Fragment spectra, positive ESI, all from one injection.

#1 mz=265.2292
265.230(100) C16H29N2O+ precursor; 206.191(15) C14H24N+ (loss of C2H5NO); 136.114(8) C9H14N+ (loss of C7H15NO); 86.098(5) C5H12N+ (loss of C11H17NO); 150.128(3) C10H16N+ (loss of C6H13NO); 138.129(3) C9H16N+ (loss of C7H13NO); 223.218(3) C14H27N2+ (loss of C2H2O); 80.049(2) C5H6N+ (loss of C11H23NO); 207.192(2); 128.107(1) C7H14NO+ (loss of C9H15N); 152.143(1) C10H18N+ (loss of C6H11NO); 224.220(1); 120.084(1); 153.137(1); 171.104(1); 140.145(1) C9H18N+ (loss of C7H11NO); 207.103(1); 82.011(1); 260.853(1); 171.038(1); 195.148(1); 189.924(1); 248.206(1); 240.101(1); 149.125(1); 243.931(1); 129.115(1); 137.087(1); 256.181(1); 97.103(1); 105.069(1); 134.094(1); 139.123(1); 213.171(1); 250.189(1); 133.103(1)
Annotation: Tentative composition C16H29N2O+. It comes off at 4.7 min.

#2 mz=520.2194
149.061(100) C9H9O2+; 184.074(23); 193.089(19); 105.034(16) C7H5O+; 150.063(13); 293.105(9) C15H17O6+; 337.133(8) C17H21O7+ (loss of C9H13NO3); 125.000(6); 194.095(3)
Annotation: C26H34NO10+; most likely C26H30O10 as [M+NH4]+. No structure assigned. Class: Benzene and substituted derivatives. It comes off at 4.9 min.
Structure candidates for C26H30O10 [M+NH4]+, most likely first: O=C(CCC(=O)OCCOCCOC(=O)c1ccccc1)OCCOCCOC(=O)c1ccccc1 (in silico), p=0.23; none of these, p=0.77

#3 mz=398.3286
398.328(100) C23H44NO4+ precursor; 85.028(45) C4H5O2+; 339.254(7) C20H35O4+ (loss of C3H9N); 97.101(3) C7H13+; 144.105(3); 255.158(2); 340.256(1); 396.255(1); 203.175(1)
Annotation: C23H44NO4+; most likely C23H44NO4 as [M]+. No structure assigned. It comes off at 5.0 min.

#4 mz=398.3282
398.330(100) C23H44NO4+ precursor; 85.029(39) C4H5O2+; 339.252(8); 144.103(2) C7H14NO2+; 340.258(2); 255.175(1); 237.224(1); 107.086(1)
Annotation: Fragments are those of a acylcarnitine. Mass fits CAR 16:1, C23H43NO4, as [M+H]+. It comes off at 5.0 min.

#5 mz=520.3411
184.075(100) C5H15NO4P+; 520.341(67) C26H51NO7P+ precursor; 104.107(59) C5H14NO+; 125.001(19) C2H6O4P+; 185.078(10); 86.095(9); 166.064(7) C5H13NO3P+; 507.494(6); 517.319(6); 163.076(6) C10H11O2+; 502.331(5) C26H49NO6P+ (loss of H2O); 258.105(4); 261.107(4); 149.097(3); 263.011(3)
Annotation: lysophosphatidylcholine; LPC 18:2; C26H50NO7P; [M+H]+. It comes off at 5.0 min.

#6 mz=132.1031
86.097(100) C5H12N+ (loss of CH2O2); 132.105(26); 99.028(5); 116.972(5); 87.093(5); 114.958(4); 126.955(4); 91.906(3); 113.963(3); 88.005(3)
Annotation: C6H14NO2+; most likely C6H13NO2 as [M+H]+. No structure assigned. It comes off at 5.0 min.
Structure candidates for C6H13NO2 [M+H]+, most likely first: Isoleucine, CCC(C)C(N)C(=O)O, p=0.15; Leucine, CC(C)CC(N)C(=O)O, p=0.05; none of these, p=0.80

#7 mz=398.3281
398.329(100) C23H44NO4+ precursor; 85.029(37) C4H5O2+; 339.256(8) C20H35O4+ (loss of C3H9N); 144.103(3) C7H14NO2+; 81.070(1); 237.229(1); 340.262(1); 239.131(1); 383.285(1)
Annotation: [M+H]+ of CAR 16:1, C23H43NO4 (rule-based lipid annotation). It comes off at 5.0 min.

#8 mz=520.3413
520.344(100) C26H51NO7P+ precursor; 184.075(92) C5H15NO4P+; 104.109(61) C5H14NO+; 125.001(22) C2H6O4P+; 502.330(12) C26H49NO6P+ (loss of H2O); 86.097(11) C5H12N+; 517.313(7); 503.341(7); 117.092(5) C6H13O2+; 95.088(5) C7H11+; 431.278(5) C26H40O3P+ (loss of H11NO4); 159.118(5) C12H15+; 517.348(5); 517.386(5); 105.109(4); 163.078(4) C10H11O2+; 293.104(4); 321.217(4); 319.057(3); 498.490(3); 83.086(3); 87.099(3); 184.044(3); 501.355(3); 518.353(3); 106.047(3); 369.202(3); 162.986(3); 189.000(3)
Annotation: LPC 18:2, C26H50NO7P, [M+H]+; lysophosphatidylcholine by its class-specific fragments. It comes off at 5.0 min.

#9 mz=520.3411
104.108(100) C5H14NO+; 520.342(75) C26H51NO7P+ precursor; 184.073(74); 517.321(18); 86.098(16); 517.380(13); 518.390(11); 185.076(10); 188.997(10) C6H6O5P+; 449.197(9); 486.353(9); 124.999(9); 139.116(9); 293.158(9); 369.136(9); 180.993(9); 478.301(9); 446.007(8); 502.333(8) C26H49NO6P+ (loss of H2O); 297.180(8); 517.769(8); 484.329(7); 518.300(7); 233.154(7) C15H21O2+; 249.159(7); 246.992(7); 323.218(7); 461.297(7); 203.181(6) C15H23+; 233.072(6); 172.066(6); 395.451(6); 81.018(6) CH5O4+; 105.035(6) C7H5O+; 163.083(6); 221.155(6) C14H21O2+
Annotation: lysophosphatidylcholine; LPC 18:2; C26H50NO7P; [M+H]+. It comes off at 5.0 min.

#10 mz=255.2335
219.213(100) C16H27+ (loss of 2 H2O); 83.086(92) C6H11+ (loss of C10H20O2); 237.223(83) C16H29O+ (loss of H2O); 135.118(73) C10H15+ (loss of C6H16O2); 121.103(66) C9H13+ (loss of C7H18O2); 149.134(58); 139.114(51); 95.086(51) C7H11+ (loss of C9H20O2); 153.129(41) C10H17O+ (loss of C6H14O); 85.103(40) C6H13+ (loss of C10H18O2); 97.102(39) C7H13+ (loss of C9H18O2); 109.101(38) C8H13+ (loss of C8H18O2); 81.071(35) C6H9+ (loss of C10H22O2); 97.065(34) C6H9O+ (loss of C10H22O); 163.151(32); 93.071(31) C7H9+ (loss of C9H22O2); 111.119(29) C8H15+ (loss of C8H16O2); 111.081(27) C7H11O+ (loss of C9H20O); 167.146(27); 137.135(23); 181.161(19) C12H21O+ (loss of C4H10O); 123.118(19) C9H15+ (loss of C7H16O2); 129.093(18) C7H13O2+ (loss of C9H18); 238.229(18); 125.098(18); 107.087(17) C8H11+ (loss of C8H20O2); 177.164(16) C13H21+ (loss of C3H10O2); 220.214(14); 83.050(13) C5H7O+ (loss of C11H24O); 101.060(13) C5H9O2+ (loss of C11H22); 136.122(12); 157.122(12) C9H17O2+ (loss of C7H14); 115.074(10); 171.142(10); 101.096(9) C6H13O+ (loss of C10H18O); 113.137(8)
Annotation: The ion is C16H31O2+. It comes off at 5.1 min.

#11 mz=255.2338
219.213(100) C16H27+ (loss of 2 H2O); 83.086(62) C6H11+ (loss of C10H20O2); 237.224(53) C16H29O+ (loss of H2O); 149.134(49); 97.102(45) C7H13+ (loss of C9H18O2); 135.118(44) C10H15+ (loss of C6H16O2); 139.113(36) C9H15O+ (loss of C7H16O); 81.070(33) C6H9+ (loss of C10H22O2); 95.086(32) C7H11+ (loss of C9H20O2); 163.150(31); 121.103(30) C9H13+ (loss of C7H18O2); 85.101(30) C6H13+ (loss of C10H18O2); 153.128(29) C10H17O+ (loss of C6H14O); 111.082(28) C7H11O+ (loss of C9H20O); 125.097(28) C8H13O+ (loss of C8H18O); 97.066(26) C6H9O+ (loss of C10H22O); 93.070(23) C7H9+ (loss of C9H22O2); 107.087(20) C8H11+ (loss of C8H20O2); 109.102(20) C8H13+ (loss of C8H18O2); 123.119(20) C9H15+ (loss of C7H16O2); 167.146(17); 137.134(15) C10H17+ (loss of C6H14O2); 111.118(14) C8H15+ (loss of C8H16O2); 181.161(13) C12H21O+ (loss of C4H10O); 115.076(12) C6H11O2+ (loss of C10H20); 177.165(12) C13H21+ (loss of C3H10O2); 220.214(11); 143.109(9) C8H15O2+ (loss of C8H16); 129.093(8) C7H13O2+ (loss of C9H18); 238.223(8); 79.055(7) C6H7+ (loss of C10H24O2); 136.123(7); 141.128(7) C9H17O+ (loss of C7H14O); 83.049(7) C5H7O+ (loss of C11H24O); 125.133(6) C9H17+ (loss of C7H14O2); 157.125(6) C9H17O2+ (loss of C7H14)
Annotation: The ion is C16H31O2+. It comes off at 5.1 min.

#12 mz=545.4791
255.235(100) C16H31O2+; 237.223(60) C16H29O+; 219.213(21) C16H27+; 256.237(10); 135.117(9) C10H15+; 83.086(8) C6H11+; 97.101(8) C7H13+; 153.130(8) C10H17O+; 121.102(8) C9H13+; 95.085(7) C7H11+; 157.124(7) C9H17O2+; 85.102(7) C6H13+; 238.225(6); 167.146(5) C11H19O+; 171.139(5) C10H19O2+; 220.216(5); 181.160(5) C12H21O+; 125.097(5) C8H13O+; 149.134(5) C11H17+; 163.149(4) C12H19+; 185.156(4) C11H21O2+; 199.170(4); 109.100(4); 139.114(4); 81.070(4); 113.134(4); 97.066(3); 107.087(3)
Annotation: The ion is C32H65O6+. Class: Fatty Acyls. It comes off at 5.2 min.

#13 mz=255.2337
219.213(100) C16H27+ (loss of 2 H2O); 83.086(64) C6H11+ (loss of C10H20O2); 97.102(56) C7H13+ (loss of C9H18O2); 149.134(51); 237.223(50) C16H29O+ (loss of H2O); 135.119(46) C10H15+ (loss of C6H16O2); 95.086(40) C7H11+ (loss of C9H20O2); 139.112(39) C9H15O+ (loss of C7H16O); 163.150(38); 125.098(37) C8H13O+ (loss of C8H18O); 85.102(34) C6H13+ (loss of C10H18O2); 121.102(34) C9H13+ (loss of C7H18O2); 81.070(34) C6H9+ (loss of C10H22O2); 153.129(31) C10H17O+ (loss of C6H14O); 111.081(27) C7H11O+ (loss of C9H20O); 167.146(25) C11H19O+ (loss of C5H12O); 97.065(24) C6H9O+ (loss of C10H22O); 107.086(23) C8H11+ (loss of C8H20O2); 109.102(22) C8H13+ (loss of C8H18O2); 111.118(21) C8H15+ (loss of C8H16O2); 123.118(20) C9H15+ (loss of C7H16O2); 181.161(17) C12H21O+ (loss of C4H10O); 220.216(16); 137.133(16) C10H17+ (loss of C6H14O2); 93.071(14) C7H9+ (loss of C9H22O2); 177.164(13); 115.077(13) C6H11O2+ (loss of C10H20); 195.177(10) C13H23O+ (loss of C3H8O); 157.125(9); 143.108(8) C8H15O2+ (loss of C8H16); 83.049(8) C5H7O+ (loss of C11H24O); 99.080(7); 238.226(7); 136.122(7); 79.054(7) C6H7+ (loss of C10H24O2); 185.154(7) C11H21O2+ (loss of C5H10)
Annotation: The ion is C16H31O2+. Class: Fatty Acyls. It comes off at 5.2 min.

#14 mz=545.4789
255.234(100) C16H31O2+; 237.224(56) C16H29O+; 219.212(29) C16H27+; 256.237(18); 83.086(10) C6H11+; 238.226(9); 121.102(8) C9H13+; 139.113(7) C9H15O+; 149.134(7) C11H17+; 157.123(6) C9H17O2+; 135.117(6) C10H15+; 97.101(6) C7H13+; 125.096(6) C8H13O+; 153.129(6) C10H17O+; 129.093(6) C7H13O2+; 167.145(5) C11H19O+; 143.108(5) C8H15O2+; 109.102(5) C8H13+; 181.160(5) C12H21O+; 171.141(5); 213.185(5) C13H25O2+; 85.104(5); 95.086(4) C7H11+; 199.168(4); 220.215(4); 137.133(4); 98.106(3); 185.156(3); 81.071(3); 111.078(3); 163.150(3)
Annotation: The ion is C32H65O6+. It comes off at 5.2 min.

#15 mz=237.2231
237.222(100) C16H29O+ precursor; 219.211(66) C16H27+ (loss of H2O); 135.117(26) C10H15+ (loss of C6H14O); 95.085(22) C7H11+ (loss of C9H18O); 81.069(19) C6H9+ (loss of C10H20O); 111.117(18) C8H15+ (loss of C8H14O); 105.033(17); 220.217(16); 163.076(15); 121.101(15) C9H13+ (loss of C7H16O); 127.113(15) C8H15O+ (loss of C8H14); 139.114(14) C9H15O+ (loss of C7H14); 97.101(12) C7H13+ (loss of C9H16O); 93.070(12) C7H9+ (loss of C9H20O); 163.150(11) C12H19+ (loss of C4H10O); 207.094(11); 153.166(11) C11H21+ (loss of C5H8O); 149.128(10); 199.069(10); 192.179(8); 117.034(8); 106.073(8); 190.159(8); 137.098(7) C9H13O+ (loss of C7H16); 91.060(7); 111.078(7); 109.106(7); 213.078(7); 77.040(6) C6H5+ (loss of C10H24O); 83.085(6) C6H11+ (loss of C10H18O); 168.103(6); 177.166(6) C13H21+ (loss of C3H8O); 141.133(6); 107.084(6); 162.136(5); 165.164(5) C12H21+ (loss of C4H8O)
Annotation: The ion is C16H29O+. It comes off at 5.2 min.

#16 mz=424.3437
424.345(100) C25H46NO4+ precursor; 85.029(41) C4H5O2+; 83.088(4); 365.274(4); 95.087(4) C7H11+; 311.183(3); 86.031(3); 97.105(3); 297.211(3); 291.155(2); 111.082(2) C7H11O+; 131.036(2); 208.187(2); 105.039(2); 125.060(2) C7H9O2+; 405.305(2); 91.054(2) C7H7+; 230.126(2); 365.158(2); 111.112(2); 233.134(2); 263.233(2); 311.294(2); 157.050(2) C7H9O4+; 86.097(2); 110.105(2); 316.167(2); 375.712(2); 179.150(1); 108.042(1); 210.969(1); 281.226(1); 161.133(1); 275.966(1); 393.142(1); 123.124(1)
Annotation: The ion is C25H46NO4+. It comes off at 5.2 min.

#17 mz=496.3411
496.341(100) C24H51NO7P+ precursor; 184.074(90) C5H15NO4P+; 104.108(68) C5H14NO+; 125.001(17) C2H6O4P+; 86.097(13) C5H12N+; 478.331(11) C24H49NO6P+ (loss of H2O); 185.079(6); 479.329(3); 105.109(3)
Annotation: Fragments are those of a lysophosphatidylcholine. Mass fits LPC 16:0, C24H50NO7P, as [M+H]+. It comes off at 5.2 min.

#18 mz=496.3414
496.342(100) C24H51NO7P+ precursor; 184.075(99) C5H15NO4P+; 104.108(66) C5H14NO+; 125.000(13) C2H6O4P+; 86.096(9) C5H12N+; 478.337(8); 185.078(5); 258.115(4); 313.275(4); 123.042(3)
Annotation: LPC 16:0, C24H50NO7P, [M+H]+; lysophosphatidylcholine by its class-specific fragments. It comes off at 5.2 min.

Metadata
Sample origin: Homo sapiens
Acquired on: maXis
Preparation in this study: Stool extracted with 90% ethanol, diluted 2x, injected in 50% methanol; C18 reversed-phase UHPLC, Bruker maXis Impact QTOF, positive mode LC-MS/MS.
Study design: Fecal metabolomics of infants, comparing those who responded to rotavirus vaccine with those who did not. Stool extracts were profiled by untargeted LC-MS/MS alongside blanks and pooled QC samples.
Material: stool
Treatment: antibiotic use: <6 months
Extract: 90% ethanol
Clinical group: rotavirus vaccine responder
Cesarean delivery: Yes
Study: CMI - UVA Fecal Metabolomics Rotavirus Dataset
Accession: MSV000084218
